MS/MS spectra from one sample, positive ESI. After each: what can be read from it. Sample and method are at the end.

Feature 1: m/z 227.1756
> 60 %: 100.1122 [C6H14N+ (loss of C6H9NO2)]
25–60 %: 209.1654 [C12H21N2O+ (loss of H2O)], 227.1758 [C12H23N2O2+ (precursor)]
≤ 5 %: 83.0858 [C6H11+ (loss of C6H12N2O2)]
Annotation: Composition C12H23N2O2+; not identified further. Confidence 1.00. RT = 7.2 min

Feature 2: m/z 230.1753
> 60 %: 170.1541 [C10H20NO+ (loss of C2H4O2)], 198.1490 [C11H20NO2+ (loss of CH4O)]
5–25 %: 88.1122 [C5H14N+ (loss of C7H10O3)], 111.0441 [C6H7O2+ (loss of C6H17NO)], 230.1747 [C12H24NO3+ (precursor)]
≤ 5 %: 85.0649 [C5H9O+ (loss of C7H15NO2)], 115.0755, 129.0546, 152.1435
Annotation: Likely formula C12H23NO3 ([M+H]+, ion C12H24NO3+). Confidence 1.00. RT = 7.2 min

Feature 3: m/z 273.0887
> 60 %: 187.0156 [C9H8KO2+ (loss of C5H10O)], 215.0469 [C11H12KO2+ (loss of C3H6O)]
25–60 %: 175.0157 [C8H8KO2+ (loss of C6H10O)]
5–25 %: 98.9843 [C2H4KO2+ (loss of C12H14O)], 115.0544 [C9H7+ (loss of C5H11KO3)], 117.0699 [C9H9+ (loss of C5H9KO3)], 205.0261 [C9H10KO3+ (loss of C5H8)]
≤ 5 %: 107.0493 [C7H7O+ (loss of C7H11KO2)], 135.0807, 197.0359, 273.0872 [C14H18KO3+ (precursor)]
Annotation: Composition C14H18KO3+; not identified further. Another ion of the same compound would help confirm this. Confidence 0.90. RT = 7.3 min

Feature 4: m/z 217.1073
> 60 %: 155.0704 [C8H11O3+ (loss of C2H6O2)], 173.0811 [C8H13O4+ (loss of C2H4O)], 217.1071 [C10H17O5+ (precursor)]
25–60 %: 111.0442 [C6H7O2+ (loss of C4H10O3)]
5–25 %: 80.9481, 83.0494 [C5H7O+ (loss of C5H10O4)], 89.0598 [C4H9O2+ (loss of C6H8O3)], 101.0599 [C5H9O2+ (loss of C5H8O3)], 129.0548 [C6H9O3+ (loss of C4H8O2)], 171.1212, 199.0963 [C10H15O4+ (loss of H2O)]
≤ 5 %: 127.0757 [C7H11O2+ (loss of C3H6O3)], 157.1015, 200.0448
Annotation: Composition C10H17O5+; not identified further. Confidence 0.99. RT = 7.3 min

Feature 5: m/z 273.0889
> 60 %: 175.0156 [C8H8KO2+ (loss of C6H10O)], 187.0156 [C9H8KO2+ (loss of C5H10O)], 215.0469 [C11H12KO2+ (loss of C3H6O)]
5–25 %: 98.9842 [C2H4KO2+ (loss of C12H14O)], 107.0492 [C7H7O+ (loss of C7H11KO2)], 115.0543 [C9H7+ (loss of C5H11KO3)], 117.0699 [C9H9+ (loss of C5H9KO3)], 205.0262 [C9H10KO3+ (loss of C5H8)], 273.0888 [C14H18KO3+ (precursor)]
≤ 5 %: 95.0492, 135.0806, 197.0362 [C11H10KO+ (loss of C3H8O2)]
Annotation: Composition C14H18KO3+; not identified further. Another ion of the same compound would help confirm this. Confidence 0.94. RT = 7.4 min

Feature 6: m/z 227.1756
> 60 %: 100.1122 [C6H14N+ (loss of C6H9NO2)]
25–60 %: 209.1656 [C12H21N2O+ (loss of H2O)], 227.1760 [C12H23N2O2+ (precursor)]
≤ 5 %: 83.0858 [C6H11+ (loss of C6H12N2O2)], 90.9767, 121.1013, 123.0806
Annotation: Composition C12H23N2O2+; not identified further. Confidence 1.00. RT = 7.4 min

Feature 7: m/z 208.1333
> 60 %: 135.0440 [C8H7O2+ (loss of C4H11N)], 208.1332 [C12H18NO2+ (precursor)]
5–25 %: 100.0757 [C5H10NO+ (loss of C7H8O)]
Annotation: Composition C12H18NO2+; not identified further. Confidence 1.00. RT = 7.4 min

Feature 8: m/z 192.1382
> 60 %: 119.0491 [C8H7O+ (loss of C4H11N)], 192.1382 [C12H18NO+ (precursor)]
5–25 %: 100.0756 [C5H10NO+ (loss of C7H8)]
≤ 5 %: 91.0542
Annotation: Best structure, with high confidence: DEET, CCN(CC)C(=O)c1cccc(C)c1 (C12H17NO, [M+H]+). Confidence 0.94. RT = 7.5 min.
Ranked candidates for C12H17NO [M+H]+: DEET, CCN(CC)C(=O)c1cccc(C)c1: 0.94; other: 0.06

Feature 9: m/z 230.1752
> 60 %: 198.1490 [C11H20NO2+ (loss of CH4O)]
25–60 %: 135.1169 [C10H15+ (loss of C2H9NO3)]
5–25 %: 93.0700 [C7H9+ (loss of C5H15NO3)], 97.0649 [C6H9O+ (loss of C6H15NO2)], 107.0856 [C8H11+ (loss of C4H13NO3)], 152.1435 [C10H18N+ (loss of C2H6O3)], 153.1275 [C10H17O+ (loss of C2H7NO2)], 163.1118 [C11H15O+ (loss of CH9NO2)], 170.1542 [C10H20NO+ (loss of C2H4O2)], 180.1384 [C11H18NO+ (loss of CH6O2)]
≤ 5 %: 81.0701, 95.0856, 121.1013, 195.1380 [C12H19O2+ (loss of H2O + NH3)]
Annotation: Likely formula C12H23NO3 ([M+H]+, ion C12H24NO3+). Likely class: Fatty Acyls. Confidence 1.00. RT = 7.5 min

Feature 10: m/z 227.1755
> 60 %: 100.1121 [C6H14N+ (loss of C6H9NO2)]
25–60 %: 209.1656 [C12H21N2O+ (loss of H2O)], 227.1756 [C12H23N2O2+ (precursor)]
≤ 5 %: 83.0857 [C6H11+ (loss of C6H12N2O2)], 90.9767, 186.2216
Annotation: Composition C12H23N2O2+; not identified further. Confidence 1.00. RT = 7.5 min

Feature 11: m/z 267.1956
> 60 %: 213.1640 [C16H21+ (loss of 3 H2O)], 249.1852 [C16H25O2+ (loss of H2O)], 267.1958 [C16H27O3+ (precursor)]
25–60 %: 231.1746 [C16H23O+ (loss of 2 H2O)]
5–25 %: 111.0805 [C7H11O+ (loss of C9H16O2)], 121.1012 [C9H13+ (loss of C7H14O3)], 133.1012 [C10H13+ (loss of C6H14O3)], 139.1118 [C9H15O+ (loss of C7H12O2)], 147.1169 [C11H15+ (loss of C5H12O3)], 157.1013, 171.1170 [C13H15+ (loss of C3H12O3)], 173.1328 [C13H17+ (loss of C3H10O3)], 175.1120, 203.1793 [C15H23+ (loss of CH2O2 + H2O)]
Annotation: Likely formula C16H26O3 ([M+H]+, ion C16H27O3+). Confidence 0.95. RT = 7.6 min

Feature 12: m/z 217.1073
> 60 %: 155.0704 [C8H11O3+ (loss of C2H6O2)], 173.0811 [C8H13O4+ (loss of C2H4O)], 217.1071 [C10H17O5+ (precursor)]
25–60 %: 111.0442 [C6H7O2+ (loss of C4H10O3)]
5–25 %: 80.9481, 83.0494 [C5H7O+ (loss of C5H10O4)], 89.0598 [C4H9O2+ (loss of C6H8O3)], 101.0598 [C5H9O2+ (loss of C5H8O3)], 129.0547 [C6H9O3+ (loss of C4H8O2)], 199.0963 [C10H15O4+ (loss of H2O)]
≤ 5 %: 85.0652 [C5H9O+ (loss of C5H8O4)], 127.0757 [C7H11O2+ (loss of C3H6O3)], 157.1013, 159.1170
Annotation: Composition C10H17O5+; not identified further. Confidence 0.99. RT = 7.6 min

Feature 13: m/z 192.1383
> 60 %: 119.0493 [C8H7O+ (loss of C4H11N)], 192.1385 [C12H18NO+ (precursor)]
5–25 %: 100.0758 [C5H10NO+ (loss of C7H8)]
≤ 5 %: 91.0543, 109.0649
Annotation: Best structure, with high confidence: DEET, CCN(CC)C(=O)c1cccc(C)c1 (C12H17NO, [M+H]+). Confidence 0.94. RT = 7.6 min.
Ranked candidates for C12H17NO [M+H]+: DEET, CCN(CC)C(=O)c1cccc(C)c1: 0.94; other: 0.06

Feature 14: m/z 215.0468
> 60 %: 175.0157 [C6H8O4P+ (loss of C3H4)], 187.0155 [C7H8O4P+ (loss of C2H4)], 215.0470 [C9H12O4P+ (precursor)]
5–25 %: 95.0858 [C7H11+ (loss of C2HO4P)], 101.0596, 107.0855 [C8H11+ (loss of CHO4P)], 109.1013, 111.0441, 115.0543 [C9H7+ (loss of H5O4P)], 117.0701 [C9H9+ (loss of H3PO4)], 125.0963, 129.0550, 165.1640, 205.0264
Annotation: Tentative composition C9H12O4P+. Confidence 0.89. RT = 7.7 min

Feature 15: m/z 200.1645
> 60 %: 81.0701 [C6H9+ (loss of C5H13NO2)], 95.0856 [C7H11+ (loss of C4H11NO2)], 147.1169 [C11H15+ (loss of 2 H2O + NH3)]
25–60 %: 85.0650 [C5H9O+ (loss of C6H13NO)], 165.1276 [C11H17O+ (loss of H2O + NH3)]
5–25 %: 91.0543 [C7H7+ (loss of C4H15NO2)], 99.0805 [C6H11O+ (loss of C5H11NO)], 105.0700 [C8H9+ (loss of C3H13NO2)], 119.0857 [C9H11+ (loss of C2H11NO2)], 121.1013 [C9H13+ (loss of C2H9NO2)], 123.1169 [C9H15+ (loss of C2H7NO2)], 137.1326 [C10H17+ (loss of CH5NO2)], 183.1381 [C11H19O2+ (loss of NH3)], 200.1647 [C11H22NO2+ (precursor)]
Annotation: Composition C11H22NO2+; not identified further. Confidence 0.96. RT = 7.8 min

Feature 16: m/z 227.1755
> 60 %: 100.1121 [C6H14N+ (loss of C6H9NO2)]
25–60 %: 209.1654 [C12H21N2O+ (loss of H2O)], 227.1757 [C12H23N2O2+ (precursor)]
≤ 5 %: 83.0857 [C6H11+ (loss of C6H12N2O2)], 90.9767
Annotation: Composition C12H23N2O2+; not identified further. Confidence 1.00. RT = 7.8 min

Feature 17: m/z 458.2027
> 60 %: 149.0236 [C8H5O3+], 187.0967 [C9H15O4+]
25–60 %: 155.0706 [C8H11O3+], 193.0498 [C10H9O4+]
5–25 %: 111.0443 [C6H7O2+], 231.1224 [C11H19O5+], 423.1646 [C21H27O9+ (loss of H2O + NH3)]
≤ 5 %: 83.0494, 89.0598 [C4H9O2+], 129.0547, 143.0703, 161.0815, 237.0765 [C12H13O5+], 311.1861
Annotation: Likely formula C21H28O10 ([M+NH4]+, ion C21H32NO10+). Confidence 0.99. RT = 7.8 min

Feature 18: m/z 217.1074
> 60 %: 155.0704 [C8H11O3+ (loss of C2H6O2)], 173.0810 [C8H13O4+ (loss of C2H4O)], 217.1069 [C10H17O5+ (precursor)]
25–60 %: 111.0442 [C6H7O2+ (loss of C4H10O3)]
5–25 %: 80.9481, 83.0494 [C5H7O+ (loss of C5H10O4)], 89.0598 [C4H9O2+ (loss of C6H8O3)], 101.0599 [C5H9O2+ (loss of C5H8O3)], 129.0549 [C6H9O3+ (loss of C4H8O2)], 157.1011, 159.1172, 199.0962 [C10H15O4+ (loss of H2O)]
≤ 5 %: 127.0758 [C7H11O2+ (loss of C3H6O3)], 143.0855
Annotation: Composition C10H17O5+; not identified further. Possibly formed in the source. Confidence 0.99. RT = 7.8 min

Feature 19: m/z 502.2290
> 60 %: 149.0236 [C8H5O3+], 187.0968 [C9H15O4+]
25–60 %: 155.0704 [C8H11O3+]
5–25 %: 89.0599 [C4H9O2+], 111.0442 [C6H7O2+], 115.0757 [C6H11O2+], 161.0812 [C7H13O4+], 231.1226 [C11H19O5+]
≤ 5 %: 83.0493, 117.0907, 129.0546, 143.0707 [C7H11O3+], 217.1067, 237.0762
Annotation: Likely formula C23H32O11 ([M+NH4]+, ion C23H36NO11+). Confidence 0.88. RT = 7.9 min

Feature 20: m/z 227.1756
> 60 %: 100.1122 [C6H14N+ (loss of C6H9NO2)]
25–60 %: 209.1659 [C12H21N2O+ (loss of H2O)], 227.1758 [C12H23N2O2+ (precursor)]
5–25 %: 90.9767
≤ 5 %: 83.0857 [C6H11+ (loss of C6H12N2O2)], 85.0650, 107.0856, 123.0805, 133.1013, 149.1328, 163.1481, 191.1430
Annotation: Composition C12H23N2O2+; not identified further. Confidence 1.00. RT = 7.9 min

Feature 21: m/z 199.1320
> 60 %: 199.1331 [C11H19O3+ (precursor)]
25–60 %: 107.0857 [C8H11+ (loss of C3H8O3)], 109.1014 [C8H13+ (loss of C3H6O3)], 149.0963 [C10H13O+ (loss of CH6O2)]
5–25 %: 81.0701 [C6H9+ (loss of C5H10O3)], 83.0855 [C6H11+ (loss of C5H8O3)], 93.0700 [C7H9+ (loss of C4H10O3)], 105.0701 [C8H9+ (loss of C3H10O3)], 109.0650 [C7H9O+ (loss of C4H10O2)], 121.1013 [C9H13+ (loss of C2H6O3)], 141.1390, 167.1069 [C10H15O2+ (loss of CH4O)], 170.1781
≤ 5 %: 100.0758
Annotation: Composition C11H19O3+; not identified further. Confidence 1.00. RT = 7.9 min

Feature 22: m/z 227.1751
> 60 %: 100.1122 [C6H14N+ (loss of C6H9NO2)]
25–60 %: 209.1654 [C12H21N2O+ (loss of H2O)], 227.1757 [C12H23N2O2+ (precursor)]
5–25 %: 90.9767
≤ 5 %: 83.0858 [C6H11+ (loss of C6H12N2O2)], 149.0964, 174.1361, 192.1476
Annotation: Composition C12H23N2O2+; not identified further. Confidence 1.00. RT = 8.0 min

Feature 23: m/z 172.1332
> 60 %: 109.1012 [C8H13+ (loss of CH5NO2)]
5–25 %: 95.0856 [C7H11+ (loss of C2H7NO2)], 119.0856 [C9H11+ (loss of 2 H2O + NH3)], 137.0961 [C9H13O+ (loss of H2O + NH3)], 155.1067 [C9H15O2+ (loss of NH3)]
≤ 5 %: 81.0701 [C6H9+ (loss of C3H9NO2)], 83.0857 [C6H11+ (loss of C3H7NO2)], 85.0649, 91.0543, 93.0699, 111.0804, 172.1333 [C9H18NO2+ (precursor)]
Annotation: Composition C9H18NO2+; not identified further. Confidence 1.00. RT = 8.1 min

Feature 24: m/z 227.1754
> 60 %: 100.1121 [C6H14N+ (loss of C6H9NO2)]
25–60 %: 209.1654 [C12H21N2O+ (loss of H2O)], 227.1756 [C12H23N2O2+ (precursor)]
5–25 %: 90.9767
≤ 5 %: 83.0857 [C6H11+ (loss of C6H12N2O2)]
Annotation: Composition C12H23N2O2+; not identified further. Confidence 1.00. RT = 8.1 min

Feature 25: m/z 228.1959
> 60 %: 95.0856 [C7H11+ (loss of C6H15NO2)], 109.1013 [C8H13+ (loss of C5H13NO2)], 175.1482 [C13H19+ (loss of 2 H2O + NH3)]
25–60 %: 81.0701 [C6H9+ (loss of C7H17NO2)], 83.0857 [C6H11+ (loss of C7H15NO2)], 97.1013 [C7H13+ (loss of C6H13NO2)], 133.1012 [C10H13+ (loss of C3H13NO2)], 193.1589 [C13H21O+ (loss of H2O + NH3)]
5–25 %: 93.0700 [C7H9+ (loss of C6H17NO2)], 100.1121 [C6H14N+ (loss of C7H12O2)], 101.1155, 119.0856 [C9H11+ (loss of C4H15NO2)], 147.1169 [C11H15+ (loss of C2H11NO2)], 228.1969 [C13H26NO2+ (precursor)]
Annotation: Composition C13H26NO2+; not identified further. Likely class: Fatty Acyls. Confidence 1.00. RT = 8.2 min

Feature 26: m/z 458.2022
> 60 %: 281.1022 [C14H17O6+ (loss of C7H15NO4)]
5–25 %: 155.0706 [C8H11O3+], 187.0963 [C9H15O4+], 193.0496 [C10H9O4+], 237.0759 [C12H13O5+], 409.1496 [C20H25O9+ (loss of CH7NO)]
≤ 5 %: 111.0441, 115.0752, 149.0231 [C8H5O3+], 207.0657, 255.0867
Annotation: Likely formula C21H28O10 ([M+NH4]+, ion C21H32NO10+). Confidence 0.97. RT = 8.2 min

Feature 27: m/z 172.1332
> 60 %: 109.1013 [C8H13+ (loss of CH5NO2)]
5–25 %: 95.0857 [C7H11+ (loss of C2H7NO2)], 119.0857 [C9H11+ (loss of 2 H2O + NH3)], 137.0962 [C9H13O+ (loss of H2O + NH3)], 155.1068 [C9H15O2+ (loss of NH3)]
≤ 5 %: 81.0701 [C6H9+ (loss of C3H9NO2)], 83.0857 [C6H11+ (loss of C3H7NO2)], 85.0650, 91.0543, 93.0700, 111.0806 [C7H11O+ (loss of C2H7NO)], 130.9666, 148.9773, 172.1336 [C9H18NO2+ (precursor)]
Annotation: Composition C9H18NO2+; not identified further. Confidence 1.00. RT = 8.2 min

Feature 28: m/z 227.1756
> 60 %: 100.1122 [C6H14N+ (loss of C6H9NO2)]
25–60 %: 209.1656 [C12H21N2O+ (loss of H2O)], 227.1757 [C12H23N2O2+ (precursor)]
5–25 %: 90.9767
≤ 5 %: 83.0858 [C6H11+ (loss of C6H12N2O2)]
Annotation: Composition C12H23N2O2+; not identified further. Confidence 1.00. RT = 8.2 min

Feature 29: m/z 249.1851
> 60 %: 249.1850 [C16H25O2+ (precursor)]
25–60 %: 189.1638 [C14H21+ (loss of C2H4O2)], 231.1746 [C16H23O+ (loss of H2O)]
5–25 %: 95.0856 [C7H11+ (loss of C9H14O2)], 119.0856 [C9H11+ (loss of C7H14O2)], 133.1013 [C10H13+ (loss of C6H12O2)], 147.1169 [C11H15+ (loss of C5H10O2)], 161.1325 [C12H17+ (loss of C4H8O2)], 163.1482 [C12H19+ (loss of C4H6O2)], 173.1326 [C13H17+ (loss of C3H8O2)], 203.1796 [C15H23+ (loss of CH2O2)], 207.1746 [C14H23O+ (loss of C2H2O)], 213.1640 [C16H21+ (loss of 2 H2O)], 221.1902 [C15H25O+ (loss of CO)]
Annotation: Composition C16H25O2+; not identified further. Confidence 1.00. RT = 8.3 min

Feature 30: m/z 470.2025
> 60 %: 155.0704 [C8H11O3+], 453.1759 [C22H29O10+ (loss of NH3)]
25–60 %: 173.0810 [C8H13O4+], 217.1073 [C10H17O5+], 261.1335 [C12H21O6+]
5–25 %: 83.0493 [C5H7O+], 111.0442 [C6H7O2+], 129.0547 [C6H9O3+], 149.0235 [C8H5O3+], 193.0497 [C10H9O4+], 305.1597 [C14H25O7+ (loss of C8H7NO3)]
≤ 5 %: 89.0599 [C4H9O2+], 101.0598, 199.0966 [C10H15O4+]
Annotation: Likely formula C22H28O10 ([M+NH4]+, ion C22H32NO10+). Confidence 0.93. RT = 8.3 min.
Ranked candidates for C22H28O10 [M+NH4]+: O=C1CCCCC(=O)OCCOCCOC(=O)c2ccccc2C(=O)OCCOCCO1: 0.43; O=C1CCCCC(=O)OCCOCCOC(=O)c2cccc(c2)C(=O)OCCOCCO1: 0.05; O=C1CCCCC(=O)OCCOC(=O)c2ccccc2C(=O)OCCOCCOCCO1 (in silico): 0.04; other: 0.48

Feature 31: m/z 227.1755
> 60 %: 100.1122 [C6H14N+ (loss of C6H9NO2)]
25–60 %: 209.1655 [C12H21N2O+ (loss of H2O)], 227.1758 [C12H23N2O2+ (precursor)]
5–25 %: 90.9767
≤ 5 %: 83.0857 [C6H11+ (loss of C6H12N2O2)]
Annotation: Composition C12H23N2O2+; not identified further. Confidence 1.00. RT = 8.3 min

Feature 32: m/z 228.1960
> 60 %: 95.0857 [C7H11+ (loss of C6H15NO2)], 109.1013 [C8H13+ (loss of C5H13NO2)], 175.1483 [C13H19+ (loss of 2 H2O + NH3)]
25–60 %: 81.0701 [C6H9+ (loss of C7H17NO2)], 83.0857 [C6H11+ (loss of C7H15NO2)], 97.1013 [C7H13+ (loss of C6H13NO2)], 193.1589 [C13H21O+ (loss of H2O + NH3)]
5–25 %: 93.0700 [C7H9+ (loss of C6H17NO2)], 119.0856 [C9H11+ (loss of C4H15NO2)], 133.1013 [C10H13+ (loss of C3H13NO2)], 147.1169 [C11H15+ (loss of C2H11NO2)], 151.1482 [C11H19+ (loss of C2H7NO2)], 211.1696 [C13H23O2+ (loss of NH3)], 228.1963 [C13H26NO2+ (precursor)]
Annotation: Composition C13H26NO2+; not identified further. Confidence 1.00. RT = 8.4 min

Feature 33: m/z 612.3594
> 60 %: 99.0442 [C5H7O2+]
25–60 %: 133.0860 [C6H13O3+]
5–25 %: 87.0440 [C4H7O2+], 89.0598 [C4H9O2+], 303.1808 [C15H27O6+]
≤ 5 %: 81.0700 [C6H9+], 99.0804 [C6H11O+], 445.2432
Annotation: Likely formula C28H50O13 ([M+NH4]+, ion C28H54NO13+). Likely class: Carboxylic acids and derivatives. Confidence 0.98. RT = 8.4 min

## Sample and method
Source given for the study: environmental samples
Instrument: Q Exactive
Material: reef water dissolved organic matter
Setting: coral reef
Data set: Moorea2021 Diel PearlJam Recharge
Tags: Coral reefs, DOM
Repository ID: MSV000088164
